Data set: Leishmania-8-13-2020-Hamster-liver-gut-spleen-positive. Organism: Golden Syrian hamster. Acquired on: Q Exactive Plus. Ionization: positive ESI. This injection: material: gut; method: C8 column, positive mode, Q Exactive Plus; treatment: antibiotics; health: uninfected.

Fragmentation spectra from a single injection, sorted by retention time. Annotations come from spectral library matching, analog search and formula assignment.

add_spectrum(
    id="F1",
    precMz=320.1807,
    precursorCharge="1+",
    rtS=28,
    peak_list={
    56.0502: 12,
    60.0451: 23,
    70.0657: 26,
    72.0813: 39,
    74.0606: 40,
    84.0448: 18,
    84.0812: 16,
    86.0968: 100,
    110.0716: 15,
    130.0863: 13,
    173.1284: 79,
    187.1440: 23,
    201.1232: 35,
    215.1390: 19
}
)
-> Likely formula C13H25N3O6 ([M+H]+, ion C13H26N3O6+). Estimated probability 0.96.
Peaks:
- 56.0502 C3H6N+
- 60.0451 C2H6NO+
- 70.0657 C4H8N+
- 72.0813 C4H10N+
- 74.0606 C3H8NO+
- 84.0448 C4H6NO+
- 84.0812 C5H10N+
- 86.0968 C5H12N+
- 110.0716 C5H8N3+
- 130.0863 C6H12NO2+ loss of C7H14N2O4
- 173.1284 C8H17N2O2+ loss of C5H9NO4
- 187.1440 C9H19N2O2+ loss of C4H7NO4
- 201.1232 C9H17N2O3+ loss of C4H9NO3
- 215.1390 C10H19N2O3+ loss of C3H7NO3

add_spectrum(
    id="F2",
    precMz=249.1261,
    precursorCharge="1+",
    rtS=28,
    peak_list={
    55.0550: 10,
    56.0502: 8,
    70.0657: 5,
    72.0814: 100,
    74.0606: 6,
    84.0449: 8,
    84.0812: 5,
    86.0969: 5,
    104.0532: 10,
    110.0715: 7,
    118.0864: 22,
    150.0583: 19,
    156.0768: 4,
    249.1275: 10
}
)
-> [M+H]+ of C10H20N2O3S; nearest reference CSCCC(NC(=O)C(N)C(C)C)C(=O)O, or a close isomer.
Peaks:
- 55.0550 C4H7+ loss of C6H14N2O3S
- 56.0502 C3H6N+ loss of C7H15NO3S
- 70.0657 C4H8N+ loss of C6H13NO3S
- 72.0814 C4H10N+ loss of C6H11NO3S
- 84.0449 C4H6NO+ loss of C6H15NO2S
- 84.0812 C5H10N+ loss of C5H11NO3S
- 86.0969 C5H12N+ loss of C5H9NO3S
- 104.0532 C4H10NS+ loss of C6H11NO3
- 150.0583 C5H12NO2S+ loss of C5H9NO
- 249.1275 C10H21N2O3S+ precursor

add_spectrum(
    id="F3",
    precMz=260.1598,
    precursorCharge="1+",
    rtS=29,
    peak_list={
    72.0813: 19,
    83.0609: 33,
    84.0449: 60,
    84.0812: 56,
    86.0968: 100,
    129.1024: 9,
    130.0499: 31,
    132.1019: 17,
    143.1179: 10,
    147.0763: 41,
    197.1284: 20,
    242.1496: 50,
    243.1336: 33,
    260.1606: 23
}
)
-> Likely formula C11H21N3O4 ([M+H]+, ion C11H22N3O4+). Estimated probability 0.95.
Peaks:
- 72.0813 C4H10N+ loss of C7H12N2O4
- 83.0609 C4H7N2+ loss of C7H15NO4
- 84.0449 C4H6NO+ loss of C7H16N2O3
- 84.0812 C5H10N+ loss of C6H12N2O4
- 86.0968 C5H12N+ loss of C6H10N2O4
- 129.1024 C6H13N2O+ loss of C5H9NO3
- 130.0499 C5H8NO3+ loss of C6H14N2O
- 132.1019 C6H14NO2+ loss of C5H8N2O2
- 143.1179 C7H15N2O+ loss of C4H7NO3
- 147.0763 C5H11N2O3+ loss of C6H11NO
- 197.1284 C10H17N2O2+ loss of CH5NO2
- 242.1496 C11H20N3O3+ loss of H2O
- 243.1336 C11H19N2O4+ loss of NH3
- 260.1606 C11H22N3O4+ precursor
Candidates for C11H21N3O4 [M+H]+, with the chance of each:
- Gln-Ile, CCC(C)C(NC(=O)C(N)CCC(N)=O)C(=O)O, p=13%
- Gln-Leu, CC(C)CC(NC(=O)C(N)CCC(N)=O)C(=O)O, p=4%
- none of these, p=83%

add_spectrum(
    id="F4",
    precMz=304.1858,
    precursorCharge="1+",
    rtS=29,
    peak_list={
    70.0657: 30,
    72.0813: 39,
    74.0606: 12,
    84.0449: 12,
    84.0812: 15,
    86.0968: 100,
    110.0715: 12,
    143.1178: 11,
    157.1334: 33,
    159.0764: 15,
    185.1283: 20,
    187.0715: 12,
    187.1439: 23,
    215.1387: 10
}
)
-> Likely formula C13H25N3O5 ([M+H]+, ion C13H26N3O5+). Estimated probability 0.96.
Peaks:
- 70.0657 C4H8N+
- 72.0813 C4H10N+
- 74.0606 C3H8NO+
- 84.0449 C4H6NO+
- 84.0812 C5H10N+
- 86.0968 C5H12N+
- 110.0715 C5H8N3+ loss of C8H18O5
- 143.1178 C7H15N2O+ loss of C6H11NO4
- 157.1334 C8H17N2O+ loss of C5H9NO4
- 159.0764 C6H11N2O3+ loss of C7H15NO2
- 185.1283 C9H17N2O2+ loss of C4H9NO3
- 187.0715 C7H11N2O4+ loss of C6H15NO
- 187.1439 C9H19N2O2+ loss of C4H7NO3
- 215.1387 C10H19N2O3+ loss of C3H7NO2
Candidates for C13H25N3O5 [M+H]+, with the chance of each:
- Ile-Ala-Thr, CCC(C)C(N)C(=O)NC(C)C(=O)NC(C(=O)O)C(C)O, p=23%
- Leu-Ala-Thr, CC(C)CC(N)C(=O)NC(C)C(=O)NC(C(=O)O)C(C)O, p=6%
- none of these, p=71%

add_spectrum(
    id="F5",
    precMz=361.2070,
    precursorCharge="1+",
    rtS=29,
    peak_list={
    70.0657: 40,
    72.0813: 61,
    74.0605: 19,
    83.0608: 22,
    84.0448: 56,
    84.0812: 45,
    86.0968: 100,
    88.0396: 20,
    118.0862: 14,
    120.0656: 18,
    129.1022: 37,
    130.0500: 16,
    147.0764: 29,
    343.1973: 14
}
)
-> Likely formula C15H28N4O6 ([M+H]+, ion C15H29N4O6+). Estimated probability 0.92.
Peaks:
- 70.0657 C4H8N+
- 72.0813 C4H10N+
- 74.0605 C3H8NO+
- 83.0608 C4H7N2+
- 84.0448 C4H6NO+
- 84.0812 C5H10N+
- 86.0968 C5H12N+
- 88.0396 C3H6NO2+
- 118.0862 C5H12NO2+
- 120.0656 C4H10NO3+
- 129.1022 C6H13N2O+
- 130.0500 C5H8NO3+
- 147.0764 C5H11N2O3+
- 343.1973 C15H27N4O5+ loss of H2O
Candidates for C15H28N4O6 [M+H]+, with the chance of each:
- Ile-Gln-Thr, CCC(C)C(N)C(=O)NC(CCC(N)=O)C(=O)NC(C(=O)O)C(C)O, p=24%
- Leu-Gln-Thr, CC(C)CC(N)C(=O)NC(CCC(N)=O)C(=O)NC(C(=O)O)C(C)O, p=7%
- none of these, p=69%
